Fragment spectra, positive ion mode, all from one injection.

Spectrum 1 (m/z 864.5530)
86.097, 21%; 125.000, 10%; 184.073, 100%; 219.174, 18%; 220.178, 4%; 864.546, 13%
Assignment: Precursor ion composition C51H79NO8P+; no structure assigned. RT = 261 s.
Fragment ions: 219.174 C15H23O+ | 184.073 C5H15NO4P+ | 125.000 C2H6O4P+ | 86.097 C5H12N+

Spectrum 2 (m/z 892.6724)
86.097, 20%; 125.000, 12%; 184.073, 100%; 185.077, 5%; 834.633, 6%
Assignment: Lipid PC 44:5 (C52H94NO8P, [M+H]+); chains and positions are not fixed. Confidence 0.93. RT = 305 s.
Fragment ions: 184.073 C5H15NO4P+ | 125.000 C2H6O4P+ | 86.097 C5H12N+

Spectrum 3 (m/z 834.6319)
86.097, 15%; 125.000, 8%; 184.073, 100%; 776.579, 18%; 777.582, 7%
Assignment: The ion is C49H89NO7P+. Confidence 0.95. RT = 339 s.
Fragment ions: 776.579 C46H81O7P+• | 184.073 C5H15NO4P+ | 125.000 C2H6O4P+ | 86.097 C5H12N+

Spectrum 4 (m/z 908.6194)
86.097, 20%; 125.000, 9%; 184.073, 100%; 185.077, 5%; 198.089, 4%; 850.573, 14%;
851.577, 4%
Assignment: [M+H]+ of PC 46:11, C54H86NO8P (rule-based lipid annotation). RT = 361 s.
Fragment ions: 850.573 C51H81NO7P+ (loss of C3H6O) | 198.089 C6H17NO4P+ | 184.073 C5H15NO4P+ | 125.000 C2H6O4P+ | 86.097 C5H12N+

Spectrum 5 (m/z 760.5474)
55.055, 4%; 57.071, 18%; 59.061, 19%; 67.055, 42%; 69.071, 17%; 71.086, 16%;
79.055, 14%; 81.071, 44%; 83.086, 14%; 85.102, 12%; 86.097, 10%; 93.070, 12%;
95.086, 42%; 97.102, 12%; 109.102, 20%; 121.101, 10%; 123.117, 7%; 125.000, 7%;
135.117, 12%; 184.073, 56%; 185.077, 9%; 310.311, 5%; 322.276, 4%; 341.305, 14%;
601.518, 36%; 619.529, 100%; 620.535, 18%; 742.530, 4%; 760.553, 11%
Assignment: The ion is C41H79NO9P+. Likely class: Glycerophospholipids. Confidence 0.99. RT = 391 s.
Fragment ions: 760.553 C41H79NO9P+ (precursor) | 619.529 C39H71O5+ | 601.518 C39H69O4+ | 341.305 C21H41O3+ | 322.276 C20H36NO2+ | 310.311 C20H40NO+ | 184.073 C5H15NO4P+ | 135.117 C10H15+ | 125.000 C2H6O4P+ | 123.117 C9H15+ | 121.101 C9H13+ | 109.102 C8H13+ | 97.102 C7H13+ | 95.086 C7H11+ | 93.070 C7H9+ | 86.097 C5H12N+ | 85.102 C6H13+ | 83.086 C6H11+ | 81.071 C6H9+ | 79.055 C6H7+ | 71.086 C5H11+ | 69.071 C5H9+ | 67.055 C5H7+ | 57.071 C4H9+ | 55.055 C4H7+

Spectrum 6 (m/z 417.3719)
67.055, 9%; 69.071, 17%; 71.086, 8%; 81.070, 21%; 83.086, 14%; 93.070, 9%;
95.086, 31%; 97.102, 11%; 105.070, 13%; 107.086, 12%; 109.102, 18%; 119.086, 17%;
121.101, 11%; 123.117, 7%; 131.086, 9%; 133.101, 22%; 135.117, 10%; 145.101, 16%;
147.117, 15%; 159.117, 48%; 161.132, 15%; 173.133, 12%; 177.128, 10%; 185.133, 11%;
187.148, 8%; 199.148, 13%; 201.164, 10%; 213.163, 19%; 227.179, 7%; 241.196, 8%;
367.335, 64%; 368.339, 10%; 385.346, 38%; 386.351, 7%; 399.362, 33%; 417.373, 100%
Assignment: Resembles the [M+H]+ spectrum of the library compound (CC(C)CCCC(C)C1CCC2C3CC4OC45CC(O)CCC5(C)C3CCC12C, m/z 403.3571); the precursor differs by +CH2. 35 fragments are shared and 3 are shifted. Formula C28H48O2, [M+H]+. Reads as one more CH2 (methylated form or homolog). The formula is firmer than the structure. RT = 417 s.
Fragment ions: 417.373 C28H49O2+ (precursor) | 399.362 C28H47O+ (loss of H2O) | 385.346 C27H45O+ (loss of CH4O) | 367.335 C27H43+ (loss of CH6O2) | 227.179 C17H23+ | 213.163 C16H21+ | 201.164 C15H21+ | 199.148 C15H19+ | 187.148 C14H19+ | 185.133 C14H17+ | 177.128 C12H17O+ | 173.133 C13H17+ | 161.132 C12H17+ | 159.117 C12H15+ | 147.117 C11H15+ | 145.101 C11H13+ | 135.117 C10H15+ | 133.101 C10H13+ | 131.086 C10H11+ | 123.117 C9H15+ | 121.101 C9H13+ | 119.086 C9H11+ | 109.102 C8H13+ | 107.086 C8H11+ | 105.070 C8H9+ | 97.102 C7H13+ | 95.086 C7H11+ | 93.070 C7H9+ | 83.086 C6H11+ | 81.070 C6H9+ | 71.086 C5H11+ | 69.071 C5H9+ | 67.055 C5H7+

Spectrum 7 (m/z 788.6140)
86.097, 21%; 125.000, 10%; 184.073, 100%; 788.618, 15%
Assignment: Lipid PC 36:1 (C44H86NO8P, [M+H]+); chains and positions are not fixed. Confidence 0.96. RT = 421 s.
Fragment ions: 788.618 C44H87NO8P+ (precursor) | 184.073 C5H15NO4P+ | 125.000 C2H6O4P+ | 86.097 C5H12N+

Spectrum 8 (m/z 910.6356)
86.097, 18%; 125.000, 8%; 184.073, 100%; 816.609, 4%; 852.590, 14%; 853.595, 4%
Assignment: phosphatidylcholine; PC 46:10; C54H88NO8P; [M+H]+. RT = 423 s.
Fragment ions: 852.590 C51H83NO7P+ (loss of C3H6O) | 816.609 C52H83NO4P+ (loss of C2H6O4) | 184.073 C5H15NO4P+ | 125.000 C2H6O4P+ | 86.097 C5H12N+

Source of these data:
Sample origin: Homo sapiens
Sample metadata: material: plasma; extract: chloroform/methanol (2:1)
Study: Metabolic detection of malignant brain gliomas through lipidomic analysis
